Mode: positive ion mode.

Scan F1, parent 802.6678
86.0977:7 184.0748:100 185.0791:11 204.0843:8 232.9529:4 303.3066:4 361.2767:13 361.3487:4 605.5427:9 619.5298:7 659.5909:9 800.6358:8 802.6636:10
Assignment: [M+H]+ of PC O-38:1, C46H92NO7P (rule-based lipid annotation). Observed at 453 s.
Peak assignments: 86.0977 C5H12N+; 303.3066 C22H39+; 361.3487 C25H45O+; 802.6636 C46H93NO7P+ precursor

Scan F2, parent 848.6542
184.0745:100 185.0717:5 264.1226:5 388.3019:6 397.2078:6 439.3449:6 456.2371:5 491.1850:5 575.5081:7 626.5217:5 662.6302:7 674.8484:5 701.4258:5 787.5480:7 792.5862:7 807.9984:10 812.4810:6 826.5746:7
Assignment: ether phosphatidylcholine; PC O-42:6; C50H90NO7P; [M+H]+. Observed at 475 s.
Peak assignments: 264.1226 C14H18NO4+; 626.5217 C37H73NO4P+; 792.5862 C46H83NO7P+ loss of C4H8

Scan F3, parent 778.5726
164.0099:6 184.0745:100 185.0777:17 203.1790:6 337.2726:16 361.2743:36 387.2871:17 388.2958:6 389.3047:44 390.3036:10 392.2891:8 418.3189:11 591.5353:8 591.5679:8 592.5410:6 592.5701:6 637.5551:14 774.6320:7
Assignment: Ion formula C45H81NO7P+; adduct and structure open. Class: Glycerophospholipids. Estimated probability 0.96. Observed at 499 s.
Peak assignments: 164.0099 C4H7NO4P+; 203.1790 C15H23+; 337.2726 C21H37O3+; 361.2743 C23H37O3+; 387.2871 C25H39O3+; 389.3047 C25H41O3+; 392.2891 C20H43NO4P+; 591.5353 C38H71O4+; 591.5679 C39H75O3+; 637.5551 C43H73O3+

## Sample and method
Source: Homo sapiens
Acquired on: maXis
This injection: blank injection
Study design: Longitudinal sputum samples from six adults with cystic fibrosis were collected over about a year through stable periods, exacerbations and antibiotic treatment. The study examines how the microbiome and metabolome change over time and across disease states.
Run details: extract: ethyl acetate and methanol; method: Bruker maXis Impact II, C18 reversed-phase LC-MS/MS; clinical group: cystic fibrosis; material: sputum
Project: Longitudinal CF Sputum Samples
